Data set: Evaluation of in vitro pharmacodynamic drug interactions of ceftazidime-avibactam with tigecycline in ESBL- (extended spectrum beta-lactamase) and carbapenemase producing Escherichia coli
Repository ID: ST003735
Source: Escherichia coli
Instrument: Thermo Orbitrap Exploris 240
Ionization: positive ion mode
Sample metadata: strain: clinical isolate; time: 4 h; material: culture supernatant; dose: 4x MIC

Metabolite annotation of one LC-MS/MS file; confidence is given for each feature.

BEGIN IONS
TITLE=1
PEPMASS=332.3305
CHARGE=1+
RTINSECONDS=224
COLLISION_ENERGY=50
58.065 416 C3H8N+
60.044 22
69.070 21
72.081 24
74.060 52
86.096 189 C5H12N+
91.054 999 C7H7+
173.128 67
187.143 65
240.268 262 C16H34N+ loss of C7H8
332.331 355 C23H42N+ precursor
END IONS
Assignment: The ion is C23H42N+. Likely class: Benzene and substituted derivatives.

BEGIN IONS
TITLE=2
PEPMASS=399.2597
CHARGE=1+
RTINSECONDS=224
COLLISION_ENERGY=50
70.065 999 C4H8N+
72.076 29
72.081 165 C4H10N+
143.118 62 C7H15N2O+
229.154 224 C11H21N2O3+
END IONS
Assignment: Ion C19H35N4O5+, likely [M+H]+ of C19H34N4O5; structure open.
Candidates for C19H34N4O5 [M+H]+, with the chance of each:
CCC(C)C(NC(=O)C1CCCN1C(=O)C(NC(=O)C(C)N)C(C)C)C(=O)O 13%
CC(C)CC(NC(=O)C1CCCN1C(=O)C(NC(=O)C(C)N)C(C)C)C(=O)O (in silico) 3%
something else 84%

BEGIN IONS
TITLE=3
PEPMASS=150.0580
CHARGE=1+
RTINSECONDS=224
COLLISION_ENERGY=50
56.049 999 C3H6N+ loss of C2H6O2S
61.011 721 C2H5S+ loss of C3H7NO2
87.026 93
102.054 95 C4H8NO2+ loss of CH4S
104.052 369 C4H10NS+ loss of CH2O2
133.032 212 C5H9O2S+ loss of NH3
END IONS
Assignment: C5H11NO2S, seen as [M+H]+. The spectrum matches Methionine, CSCCC(N)C(=O)O (MSI level 2). Stereochemistry is not determined. Class: Organic acids and derivatives / Carboxylic acids and derivatives.

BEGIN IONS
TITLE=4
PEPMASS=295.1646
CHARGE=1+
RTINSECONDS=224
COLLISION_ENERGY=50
69.070 28
86.097 103 C5H12N+
91.054 370 C7H7+
94.879 24
95.060 91
110.071 105
112.112 34
119.049 201 C8H7O+
121.065 36 C8H9O+
136.076 999 C8H10NO+
138.102 40
END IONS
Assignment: Level 3: C15H22N2O4 | [M+H]+ | H-Tyr-Ile-OH or isomer | CCC(C)C(NC(=O)C(N)Cc1ccc(O)cc1)C(=O)O Alternative with the same formula: H-Tyr-Leu-OH (CC(C)CC(NC(=O)C(N)Cc1ccc(O)cc1)C(=O)O). (Organic acids and derivatives > Carboxylic acids and derivatives)

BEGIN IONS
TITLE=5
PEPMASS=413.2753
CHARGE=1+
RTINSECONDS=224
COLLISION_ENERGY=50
55.054 120 C4H7+
70.065 221 C4H8N+
72.081 999 C4H10N+
86.096 106 C5H12N+
116.070 329 C5H10NO2+
128.029 58
137.004 67
171.149 332 C9H19N2O+
199.144 216 C10H19N2O2+
END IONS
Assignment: Ion C20H37N4O5+, likely [M+H]+ of C20H36N4O5; structure open.
Candidates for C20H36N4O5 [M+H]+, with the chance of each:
CC(C)C(N)C(=O)NC(C(=O)NC(C(=O)N1CCCC1C(=O)O)C(C)C)C(C)C (in silico) 21%
something else 79%

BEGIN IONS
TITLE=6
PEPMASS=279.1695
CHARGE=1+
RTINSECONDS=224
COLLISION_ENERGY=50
70.065 999 C4H8N+
86.096 184 C5H12N+
120.081 241 C8H10N+
END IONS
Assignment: Ion C15H23N2O3+, likely [M+H]+ of C15H22N2O3; structure open. Likely class: Carboxylic acids and derivatives.
Candidates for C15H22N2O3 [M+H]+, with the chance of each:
H-Leu-Phe-OH, CC(C)CC(N)C(=O)NC(Cc1ccccc1)C(=O)O 6%
H-Ile-Phe, CCC(C)C(N)C(=O)NC(Cc1ccccc1)C(=O)O 5%
Phenylalanylisoleucine, CCC(C)C(NC(=O)C(N)Cc1ccccc1)C(=O)O 5%
H-Phe-Leu-OH, CC(C)CC(NC(=O)C(N)Cc1ccccc1)C(=O)O 4%
something else 80%

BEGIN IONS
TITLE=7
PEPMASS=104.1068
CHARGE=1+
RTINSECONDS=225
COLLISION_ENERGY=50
42.034 8
44.049 6 C2H6N+ loss of C3H8O
45.033 75 C2H5O+ loss of C3H9N
45.057 5
56.049 9
58.065 23 C3H8N+ dimethyliminium
59.073 10
60.081 235 C3H10N+ protonated trimethylamine
61.010 8
104.107 999 C5H14NO+ precursor
END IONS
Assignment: Putatively Choline (C5H14NO, [M]+): C[N+](C)(C)CCO. Belongs to Organonitrogen compounds.

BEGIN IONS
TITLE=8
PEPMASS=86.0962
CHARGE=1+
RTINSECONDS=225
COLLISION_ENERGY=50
41.038 258 C3H5+ loss of C2H7N
42.034 27
43.054 122 C3H7+ loss of C2H5N
44.049 995 C2H6N+ loss of C3H6
56.049 32
57.057 142
58.065 40
69.070 554 C5H9+ loss of NH3
86.096 999 C5H12N+ precursor
END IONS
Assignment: The ion is C5H12N+.

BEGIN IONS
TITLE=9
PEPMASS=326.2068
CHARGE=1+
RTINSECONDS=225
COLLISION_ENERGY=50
70.065 999 C4H8N+
86.096 52 C5H12N+
98.060 26
116.070 50 C5H10NO2+
183.149 119 C10H19N2O+
229.155 110 C11H21N2O3+ loss of C5H7NO
END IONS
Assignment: Ion C16H28N3O4+, likely [M+H]+ of C16H27N3O4; structure open.
Candidates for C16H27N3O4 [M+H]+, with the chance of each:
Pro-Ile-Pro, CCC(C)C(NC(=O)C1CCCN1)C(=O)N1CCCC1C(=O)O 16%
Ile-Pro-Pro, CCC(C)C(N)C(=O)N1CCCC1C(=O)N1CCCC1C(=O)O 8%
Pro-Leu-Pro, CC(C)CC(NC(=O)C1CCCN1)C(=O)N1CCCC1C(=O)O 7%
something else 69%

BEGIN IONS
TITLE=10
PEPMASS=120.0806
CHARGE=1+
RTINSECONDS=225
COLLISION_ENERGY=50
42.034 16
56.049 83 C3H6N+ loss of C5H4
74.060 79
77.038 38 C6H5+ loss of C2H5N
91.054 59 C7H7+ loss of CH3N
93.070 105 C7H9+ loss of HCN
102.055 18
103.054 547 C8H7+ loss of NH3
105.044 14
120.081 999 C8H10N+ precursor
END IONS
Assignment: The ion is C8H10N+. Possibly formed in the source.

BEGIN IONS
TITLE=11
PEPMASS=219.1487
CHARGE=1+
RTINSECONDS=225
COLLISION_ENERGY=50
55.054 54 C4H7+
72.081 374 C4H10N+
74.060 32
103.054 74 C8H7+
120.081 999 C8H10N+ loss of C5H9NO
END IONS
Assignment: The ion is C13H19N2O+.

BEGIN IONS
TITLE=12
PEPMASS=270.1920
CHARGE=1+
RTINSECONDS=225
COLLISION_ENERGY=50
60.055 56
70.065 74 C4H8N+
71.049 30
85.040 47 C3H5N2O+
86.096 147 C5H12N+
98.060 441 C5H8NO+
110.060 70 C6H8NO+
112.087 23
113.107 76 C6H13N2+
138.128 84 C9H16N+
141.102 94 C7H13N2O+
166.123 70 C10H16NO+
182.165 33
183.149 586 C10H19N2O+ loss of C2H5N3O
210.160 29
211.144 999 C11H19N2O2+ loss of CH5N3
253.166 102 C12H21N4O2+ loss of NH3
270.192 408 C12H24N5O2+ precursor
END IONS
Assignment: Ion C12H24N5O2+, likely [M+H]+ of C12H23N5O2; structure open. Likely class: Carboxylic acids and derivatives.
Candidates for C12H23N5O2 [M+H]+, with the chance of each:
cyclo(L-Leu-Arg), CC(C)CC1NC(=O)C(CCCNC(=N)N)NC1=O 44%
CCC(C)C1NC(=O)C(CCCNC(=N)N)NC1=O (in silico) 7%
something else 49%

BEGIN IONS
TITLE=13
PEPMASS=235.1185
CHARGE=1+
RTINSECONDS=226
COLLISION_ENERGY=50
70.065 353 C4H8N+
81.045 35 C4H5N2+
82.052 176
83.060 57 C4H7N2+
93.044 25 C5H5N2+
95.060 22 C5H7N2+
110.071 999 C5H8N3+
121.039 24 C6H5N2O+
138.066 25 C6H8N3O+ loss of C5H7NO
162.102 116 C9H12N3+ loss of C2H3NO2
166.061 61 C7H8N3O2+ loss of C4H7N
207.124 64 C10H15N4O+ loss of CO
217.108 50 C11H13N4O+ loss of H2O
235.119 834 C11H15N4O2+ precursor
END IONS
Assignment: Putatively Cyclo(his-pro) (C11H14N4O2, [M+H]+): O=C1NC(Cc2cnc[nH]2)C(=O)N2CCCC12. (Organic acids and derivatives / Carboxylic acids and derivatives)

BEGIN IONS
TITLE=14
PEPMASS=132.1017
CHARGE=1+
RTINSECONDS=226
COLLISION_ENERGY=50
41.039 37 C3H5+ loss of C3H9NO2
43.054 30 C3H7+ loss of C3H7NO2
44.049 142 C2H6N+ loss of C4H8O2
56.049 41
57.033 113
58.029 39
58.065 21
68.049 23
69.070 64 C5H9+ loss of CH5NO2
84.044 29
86.060 21
86.096 999 C5H12N+ loss of CH2O2
132.102 37 C6H14NO2+ precursor
END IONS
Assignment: Formula C6H13NO2, ion [M+H]+. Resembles Leucine (CC(C)CC(N)C(=O)O) but not peak for peak; possibly an isomer. Ambiguous: Norleucine (CCCCC(N)C(=O)O) fits too. Compound class: Organic acids and derivatives / Carboxylic acids and derivatives.

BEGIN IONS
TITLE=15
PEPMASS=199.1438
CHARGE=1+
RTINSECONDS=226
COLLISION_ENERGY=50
55.054 105 C4H7+
70.065 74 C4H8N+
72.081 999 C4H10N+
86.096 60 C5H12N+
END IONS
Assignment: The ion is C10H19N2O2+.

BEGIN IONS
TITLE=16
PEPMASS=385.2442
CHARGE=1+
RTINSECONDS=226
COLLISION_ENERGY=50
69.070 23
70.065 999 C4H8N+
86.096 130 C5H12N+
127.086 251 C6H11N2O+
155.081 155 C7H11N2O2+
215.139 198 C10H19N2O3+
272.160 67 C12H22N3O4+
END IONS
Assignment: Ion C18H33N4O5+, likely [M+H]+ of C18H32N4O5; structure open. Likely class: Polypeptides.
Candidates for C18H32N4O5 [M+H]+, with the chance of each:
CC(C)CC(N)C(=O)NCC(=O)N1CCCC1C(=O)NC(C(=O)O)C(C)C (in silico) 11%
CCC(C)C(N)C(=O)NCC(=O)N1CCCC1C(=O)NC(C(=O)O)C(C)C (in silico) 9%
something else 80%

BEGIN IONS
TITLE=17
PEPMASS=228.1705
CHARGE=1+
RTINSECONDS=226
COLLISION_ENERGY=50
55.054 30
67.054 26
69.070 26
70.065 999 C4H8N+
72.081 246 C4H10N+
82.065 73 C5H8N+
84.081 249 C5H10N+
85.040 80 C3H5N2O+
86.096 41 C5H12N+
98.121 21
99.092 140 C5H11N2+
112.076 96 C6H10NO+
113.035 38
127.087 298 C6H11N2O+
129.103 20
138.128 89 C9H16N+ loss of C2H6N2O2
166.122 24
183.149 126 C10H19N2O+ loss of CH3NO
211.144 430 C11H19N2O2+ loss of NH3
228.171 96 C11H22N3O2+ precursor
END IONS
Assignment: The ion is C11H22N3O2+.
Candidates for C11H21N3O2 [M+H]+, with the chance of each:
CC(C)CC1NC(=O)C(CCCN)NC1=O (in silico) 7%
3-(4-aminobutyl)-6-propan-2-ylpiperazine-2,5-dione, CC(C)C1NC(=O)C(CCCCN)NC1=O (in silico) 4%
something else 89%

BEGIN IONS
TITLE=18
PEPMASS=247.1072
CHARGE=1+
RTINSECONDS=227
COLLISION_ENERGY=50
55.054 28
56.049 88 C3H6N+
68.049 54 C4H6N+
70.065 140 C4H8N+
72.081 168 C4H10N+
84.044 21
102.055 130 C4H8NO2+
103.054 40 C8H7+
114.055 48 C5H8NO2+
115.054 23
120.081 491 C8H10N+
130.065 482 C9H8N+
132.044 143 C8H6NO+
132.081 41 C9H10N+
146.060 79 C9H8NO+
158.060 999 C10H8NO+ loss of C3H7NO2
160.075 132 C10H10NO+ loss of C3H5NO2
175.087 50 C10H11N2O+ loss of C3H4O2
184.075 25
201.102 608 C12H13N2O+ loss of CH2O2
201.126 31
204.067 35
247.108 144 C13H15N2O3+ precursor
END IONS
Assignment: Ion C13H15N2O3+, likely [M+H]+ of C13H14N2O3; structure open. Likely class: Carboxylic acids and derivatives.
Candidates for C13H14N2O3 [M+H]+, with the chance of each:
CC1NC(C(=O)O)CC12C(=O)Nc1ccccc12 (in silico) 10%
CC1NC(C)C2(OC1=O)C(=O)Nc1ccccc12 (in silico) 3%
something else 87%
